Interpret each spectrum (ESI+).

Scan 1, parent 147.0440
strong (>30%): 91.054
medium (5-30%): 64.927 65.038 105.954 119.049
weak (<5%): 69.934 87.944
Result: Ion formula C9H7O2+; adduct and structure open. Retention 3.4 min.
Peak assignments: 119.049 C8H7O+ (CO lost); 91.054 C7H7+ (C2O2 lost); 65.038 C5H5+ (C4H2O2 lost)

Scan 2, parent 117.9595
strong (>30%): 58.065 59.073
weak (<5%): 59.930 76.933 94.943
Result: No confident match or formula. Retention 3.4 min.

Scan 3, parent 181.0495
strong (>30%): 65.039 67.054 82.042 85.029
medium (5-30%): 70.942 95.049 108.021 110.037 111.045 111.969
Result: Ion formula C9H9O4+; adduct and structure open. Likely class: Benzene and substituted derivatives. May be an in-source fragment. Retention 3.5 min.
Peak assignments: 111.045 C6H7O2+ (C3H2O2 lost); 110.037 C6H6O2+•; 108.021 C6H4O2+•; 95.049 C6H7O+ (C3H2O3 lost); 85.029 C4H5O2+ (C5H4O2 lost); 67.054 C5H7+ (C4H2O4 lost); 65.039 C5H5+ (C4H4O4 lost)

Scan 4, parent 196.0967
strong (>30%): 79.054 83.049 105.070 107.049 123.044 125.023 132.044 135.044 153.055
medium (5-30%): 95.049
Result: Ion formula C10H14NO3+; adduct and structure open. Retention 3.5 min.
Peak assignments: 153.055 C8H9O3+ (C2H5N lost); 135.044 C8H7O2+ (C2H7NO lost); 132.044 C8H6NO+ (C2H8O2 lost); 125.023 C6H5O3+ (C4H9N lost); 123.044 C7H7O2+ (C3H7NO lost); 107.049 C7H7O+ (C3H7NO2 lost); 105.070 C8H9+ (C2H5NO3 lost); 95.049 C6H7O+ (C4H7NO2 lost); 83.049 C5H7O+ (C5H7NO2 lost); 79.054 C6H7+ (C4H7NO3 lost)

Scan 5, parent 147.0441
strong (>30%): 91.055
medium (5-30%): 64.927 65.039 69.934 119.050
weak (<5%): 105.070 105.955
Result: Ion formula C9H7O2+; adduct and structure open. Retention 3.6 min.
Peak assignments: 119.050 C8H7O+ (CO lost); 91.055 C7H7+ (C2O2 lost); 65.039 C5H5+ (C4H2O2 lost)

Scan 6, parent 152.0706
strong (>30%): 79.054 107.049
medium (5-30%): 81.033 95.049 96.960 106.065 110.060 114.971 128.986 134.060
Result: Ion formula C8H10NO2+; adduct and structure open. Retention 3.6 min.
Peak assignments: 134.060 C8H8NO+ (H2O lost); 110.060 C6H8NO+ (C2H2O lost); 107.049 C7H7O+ (CH3NO lost); 106.065 C7H8N+ (CH2O2 lost); 95.049 C6H7O+ (C2H3NO lost); 81.033 C5H5O+ (C3H5NO lost); 79.054 C6H7+ (C2H3NO2 lost)

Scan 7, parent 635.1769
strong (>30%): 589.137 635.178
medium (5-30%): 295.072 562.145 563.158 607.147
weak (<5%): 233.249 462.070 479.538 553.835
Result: No confident match or formula. Retention 3.7 min.

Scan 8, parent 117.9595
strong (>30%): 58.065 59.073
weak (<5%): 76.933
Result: Unassigned. Retention 3.7 min.

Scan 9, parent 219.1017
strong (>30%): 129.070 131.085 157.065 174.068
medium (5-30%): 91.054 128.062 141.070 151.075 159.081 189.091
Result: Ion formula C13H15O3+; adduct and structure open. Retention 3.7 min.
Peak assignments: 189.091 C12H13O2+ (CH2O lost); 174.068 C11H10O2+•; 159.081 C11H11O+ (C2H4O2 lost); 157.065 C11H9O+ (C2H6O2 lost); 151.075 C9H11O2+ (C4H4O lost); 141.070 C11H9+ (C2H6O3 lost); 131.085 C10H11+ (C3H4O3 lost); 129.070 C10H9+ (C3H6O3 lost); 128.062 C10H8+•; 91.054 C7H7+ (C6H8O3 lost)

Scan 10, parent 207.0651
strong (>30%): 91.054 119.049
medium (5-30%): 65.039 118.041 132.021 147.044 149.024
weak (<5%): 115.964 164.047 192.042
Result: Ion formula C11H11O4+; adduct and structure open. Likely class: Cinnamic acids and derivatives. Retention 3.7 min.
Peak assignments: 149.024 C8H5O3+ (C3H6O lost); 147.044 C9H7O2+ (C2H4O2 lost); 119.049 C8H7O+ (C3H4O3 lost); 91.054 C7H7+ (C4H4O4 lost); 65.039 C5H5+ (C6H6O4 lost)

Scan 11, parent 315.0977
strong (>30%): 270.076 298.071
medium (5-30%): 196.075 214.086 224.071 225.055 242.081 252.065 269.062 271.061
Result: Ion formula C16H15N2O5+; adduct and structure open. Retention 3.8 min.
Peak assignments: 298.071 C16H12NO5+ (NH3 lost); 270.076 C15H12NO4+ (CH3NO lost); 252.065 C15H10NO3+ (CH5NO2 lost); 242.081 C14H12NO3+ (C2H3NO2 lost); 224.071 C14H10NO2+ (C2H5NO3 lost); 214.086 C13H12NO2+ (C3H3NO3 lost); 196.075 C13H10NO+ (C3H5NO4 lost)

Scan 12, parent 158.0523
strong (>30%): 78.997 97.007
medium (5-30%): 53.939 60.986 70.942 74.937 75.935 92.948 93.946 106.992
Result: Unassigned. Retention 3.8 min.

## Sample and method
Organism or sample type: Piper
MS platform: Orbitrap ID-X
Study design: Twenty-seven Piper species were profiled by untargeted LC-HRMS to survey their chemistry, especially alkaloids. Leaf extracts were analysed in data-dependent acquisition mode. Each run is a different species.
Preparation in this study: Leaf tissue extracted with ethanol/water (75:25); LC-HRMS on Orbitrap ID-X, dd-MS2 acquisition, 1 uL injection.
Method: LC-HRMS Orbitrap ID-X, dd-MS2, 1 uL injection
Material: leaf
Extract: ethanol/water 75:25
Data set: Piper Plants LC-HRMS Screening
Keywords: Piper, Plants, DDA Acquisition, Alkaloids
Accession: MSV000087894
